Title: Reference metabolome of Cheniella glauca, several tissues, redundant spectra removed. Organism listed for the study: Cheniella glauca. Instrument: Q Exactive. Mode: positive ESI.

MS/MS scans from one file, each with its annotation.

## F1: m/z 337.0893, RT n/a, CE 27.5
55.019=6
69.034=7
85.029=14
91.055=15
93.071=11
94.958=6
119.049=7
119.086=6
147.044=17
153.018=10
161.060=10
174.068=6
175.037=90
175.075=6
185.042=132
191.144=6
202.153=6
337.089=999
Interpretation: Ion C14H18NaO8+, likely [M+Na]+ of C14H18O8; structure open. Estimated probability 0.95.
Peaks: 55.019 = C3H3O+ | 69.034 = C4H5O+ | 85.029 = C4H5O2+ | 91.055 = C7H7+ | 93.071 = C7H9+ | 119.049 = C8H7O+ | 119.086 = C9H11+ | 147.044 = C9H7O2+ | 153.018 = C7H5O4+ | 161.060 = C10H9O2+ | 175.037 = C8H8NaO3+ | 175.075 = C11H11O2+ | 185.042 = C6H10NaO5+ | 337.089 = C14H18NaO8+ (precursor)

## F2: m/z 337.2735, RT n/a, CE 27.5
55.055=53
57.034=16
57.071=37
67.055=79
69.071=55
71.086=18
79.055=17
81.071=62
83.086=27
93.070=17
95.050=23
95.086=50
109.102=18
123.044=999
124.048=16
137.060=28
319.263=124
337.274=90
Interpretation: Composition C21H37O3+; not identified further. Estimated probability 1.00.
Peaks: 55.055 = C4H7+ | 67.055 = C5H7+ | 69.071 = C5H9+ | 81.071 = C6H9+ | 95.086 = C7H11+ | 123.044 = C7H7O2+ | 319.263 = C21H35O2+ loss of H2O | 337.274 = C21H37O3+ (precursor)

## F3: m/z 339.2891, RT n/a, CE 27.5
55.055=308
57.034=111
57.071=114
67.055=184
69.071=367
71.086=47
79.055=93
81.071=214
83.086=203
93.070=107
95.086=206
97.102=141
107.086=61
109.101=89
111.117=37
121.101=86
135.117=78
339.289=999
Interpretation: Ion C21H39O3+, likely [M+H-H2O]+ of C21H40O4; structure open. Class: Glycerolipids. Estimated probability 0.98.
Peaks: 55.055 = C4H7+ | 57.034 = C3H5O+ | 57.071 = C4H9+ | 67.055 = C5H7+ | 69.071 = C5H9+ | 71.086 = C5H11+ | 79.055 = C6H7+ | 81.071 = C6H9+ | 83.086 = C6H11+ | 93.070 = C7H9+ | 95.086 = C7H11+ | 97.102 = C7H13+ | 107.086 = C8H11+ | 109.101 = C8H13+ | 111.117 = C8H15+ | 121.101 = C9H13+ | 135.117 = C10H15+ | 339.289 = C21H39O3+ (precursor)

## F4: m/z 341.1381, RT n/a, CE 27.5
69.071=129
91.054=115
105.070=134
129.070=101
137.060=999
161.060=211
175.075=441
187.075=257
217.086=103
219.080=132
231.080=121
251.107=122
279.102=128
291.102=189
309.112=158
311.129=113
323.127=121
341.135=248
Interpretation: Composition C20H21O5+; not identified further. Estimated probability 1.00.
Peaks: 69.071 = C5H9+ | 91.054 = C7H7+ | 105.070 = C8H9+ | 129.070 = C10H9+ | 137.060 = C8H9O2+ | 161.060 = C10H9O2+ | 175.075 = C11H11O2+ | 187.075 = C12H11O2+ | 217.086 = C13H13O3+ | 219.080 = C16H11O+ | 231.080 = C17H11O+ | 251.107 = C17H15O2+ loss of C3H6O3 | 279.102 = C18H15O3+ loss of C2H6O2 | 291.102 = C19H15O3+ loss of CH6O2 | 309.112 = C19H17O4+ loss of CH4O | 311.129 = C19H19O4+ loss of CH2O | 323.127 = C20H19O4+ loss of H2O | 341.135 = C20H21O5+ (precursor)

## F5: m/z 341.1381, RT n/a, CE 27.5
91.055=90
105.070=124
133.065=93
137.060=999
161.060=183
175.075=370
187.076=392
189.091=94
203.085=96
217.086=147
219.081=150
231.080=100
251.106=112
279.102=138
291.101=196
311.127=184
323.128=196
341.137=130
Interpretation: Composition C20H21O5+; not identified further. Estimated probability 1.00.
Peaks: 91.055 = C7H7+ | 105.070 = C8H9+ | 133.065 = C9H9O+ | 137.060 = C8H9O2+ | 161.060 = C10H9O2+ | 175.075 = C11H11O2+ | 187.076 = C12H11O2+ | 189.091 = C12H13O2+ | 203.085 = C16H11+ | 217.086 = C13H13O3+ | 219.081 = C16H11O+ | 231.080 = C17H11O+ | 251.106 = C17H15O2+ loss of C3H6O3 | 279.102 = C18H15O3+ loss of C2H6O2 | 291.101 = C19H15O3+ loss of CH6O2 | 311.127 = C19H19O4+ loss of CH2O | 323.128 = C20H19O4+ loss of H2O | 341.137 = C20H21O5+ (precursor)
